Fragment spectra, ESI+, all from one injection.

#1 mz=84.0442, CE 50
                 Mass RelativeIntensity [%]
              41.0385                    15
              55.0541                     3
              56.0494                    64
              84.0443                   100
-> Ion formula C4H6NO+; adduct and structure open. (p = 1.00). Eluted at 11.1 min.

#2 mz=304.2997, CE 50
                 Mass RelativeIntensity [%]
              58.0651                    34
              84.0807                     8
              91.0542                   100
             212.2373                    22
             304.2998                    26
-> Fragments: 212.2373 C14H30N+, 91.0542 C7H7+, 84.0807 C5H10N+, 58.0651 C3H8N+. [M]+ of C21H38N: Benzododecinium, CCCCCCCCCCCC[N+](C)(C)Cc1ccccc1, or an isomer much like it. (p = 0.97). Eluted at 11.1 min.
Ranked candidates for C21H38N [M]+: Benzododecinium, CCCCCCCCCCCC[N+](C)(C)Cc1ccccc1, p=0.97 | none of these, p=0.03

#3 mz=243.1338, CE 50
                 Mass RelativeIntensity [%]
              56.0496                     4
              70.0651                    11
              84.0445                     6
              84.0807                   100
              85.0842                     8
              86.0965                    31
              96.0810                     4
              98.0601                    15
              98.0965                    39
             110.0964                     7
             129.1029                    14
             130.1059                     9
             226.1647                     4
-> Assigned ions: 98.0965 C6H12N+, 98.0601 C5H8NO+, 86.0965 C5H12N+, 84.0807 C5H10N+. Ion formula C11H19N2O4+; adduct and structure open. May be an in-source fragment. (p = 0.99). Eluted at 11.1 min.

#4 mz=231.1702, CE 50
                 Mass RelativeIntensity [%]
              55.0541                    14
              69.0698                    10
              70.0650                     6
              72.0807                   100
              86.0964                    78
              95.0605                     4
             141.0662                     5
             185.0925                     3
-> Ion C11H23N2O3+, likely [M+H]+ of C11H22N2O3; structure open. Class: Carboxylic acids and derivatives. (p = 0.97). Eluted at 11.2 min.

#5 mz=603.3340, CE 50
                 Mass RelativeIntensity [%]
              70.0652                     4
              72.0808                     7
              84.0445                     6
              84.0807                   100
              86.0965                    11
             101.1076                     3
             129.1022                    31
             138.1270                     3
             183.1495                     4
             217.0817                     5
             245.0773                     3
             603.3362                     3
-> Peaks explained: 129.1022 C6H13N2O+, 84.0807 C5H10N+. Ion formula C26H47N6O10+; adduct and structure open. (p = 0.99). Eluted at 11.1 min.

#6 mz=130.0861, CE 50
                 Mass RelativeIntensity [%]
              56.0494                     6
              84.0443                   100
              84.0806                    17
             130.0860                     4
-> Fragment formulas: 84.0806 C5H10N+, 84.0443 C4H6NO+, 56.0494 C3H6N+. Ion C6H12NO2+, likely [M+H]+ of C6H11NO2; structure open. Class: Carboxylic acids and derivatives. (p = 0.92). Eluted at 11.1 min.
Ranked candidates for C6H11NO2 [M+H]+: Pipecolic acid, O=C(O)C1CCCCN1, p=0.32 | none of these, p=0.68

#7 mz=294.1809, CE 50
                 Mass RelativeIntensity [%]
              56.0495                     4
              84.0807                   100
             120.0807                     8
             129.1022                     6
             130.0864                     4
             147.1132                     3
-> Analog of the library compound (NCCCCC(NC(=O)Cc1ccccc1)C(=O)O); mass difference +29.0265, +CH3N. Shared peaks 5, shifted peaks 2. That gives C15H23N3O3 ([M+H]+). Treat the relationship as a lead only. Eluted at 11.1 min.

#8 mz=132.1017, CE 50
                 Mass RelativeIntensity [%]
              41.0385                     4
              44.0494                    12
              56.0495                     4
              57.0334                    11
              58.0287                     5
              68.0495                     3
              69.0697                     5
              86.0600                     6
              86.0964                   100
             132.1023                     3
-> Level 3: C6H13NO2 | [M+H]+ | Leucine or isomer | CC(C)CC(N)C(=O)O Alternative with the same formula: Norleucine (CCCCC(N)C(=O)O). Belongs to Organic acids and derivatives > Carboxylic acids and derivatives. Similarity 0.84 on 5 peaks. Eluted at 11.2 min.

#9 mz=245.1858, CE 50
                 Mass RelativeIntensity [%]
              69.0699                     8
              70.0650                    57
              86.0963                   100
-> Ion C12H25N2O3+, likely [M+H]+ of C12H24N2O3; structure open. Class: Carboxylic acids and derivatives. (p = 0.94). Eluted at 11.1 min.

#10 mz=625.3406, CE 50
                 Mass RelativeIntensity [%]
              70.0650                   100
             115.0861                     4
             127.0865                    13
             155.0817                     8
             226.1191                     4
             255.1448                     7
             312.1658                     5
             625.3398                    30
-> Ion formula C26H45N10O8+; adduct and structure open. Class: Polypeptides. (p = 0.98). Eluted at 11.1 min.

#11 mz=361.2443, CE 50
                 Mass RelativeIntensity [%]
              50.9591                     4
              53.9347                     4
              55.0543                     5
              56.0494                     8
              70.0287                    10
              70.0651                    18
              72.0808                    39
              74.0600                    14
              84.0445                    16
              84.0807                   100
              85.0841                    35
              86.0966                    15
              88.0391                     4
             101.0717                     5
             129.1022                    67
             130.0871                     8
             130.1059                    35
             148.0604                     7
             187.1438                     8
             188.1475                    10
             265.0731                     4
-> Ion C16H33N4O5+, likely [M+H]+ of C16H32N4O5; structure open. (p = 0.95). Eluted at 11.1 min.

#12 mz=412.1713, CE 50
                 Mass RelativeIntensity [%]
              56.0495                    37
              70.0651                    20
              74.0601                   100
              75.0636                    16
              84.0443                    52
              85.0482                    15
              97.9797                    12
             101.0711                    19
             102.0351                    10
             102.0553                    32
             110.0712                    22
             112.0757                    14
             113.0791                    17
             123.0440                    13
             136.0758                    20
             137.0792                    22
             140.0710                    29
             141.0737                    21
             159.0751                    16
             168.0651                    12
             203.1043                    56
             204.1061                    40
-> Ion C18H26N3O8+, likely [M+H]+ of C18H25N3O8; structure open. (p = 0.99). Eluted at 11.1 min.
Ranked candidates for C18H25N3O8 [M+H]+: Thr-Glu-Tyr, CC(O)C(N)C(=O)NC(CCC(=O)O)C(=O)NC(Cc1ccc(O)cc1)C(=O)O, p=0.50 | Glu-Thr-Tyr, CC(O)C(NC(=O)C(N)CCC(=O)O)C(=O)NC(Cc1ccc(O)cc1)C(=O)O, p=0.03 | none of these, p=0.47

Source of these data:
MS platform: Thermo Orbitrap Exploris 240
Run type: pooled QC
This injection: material: Bacterial cells
Study: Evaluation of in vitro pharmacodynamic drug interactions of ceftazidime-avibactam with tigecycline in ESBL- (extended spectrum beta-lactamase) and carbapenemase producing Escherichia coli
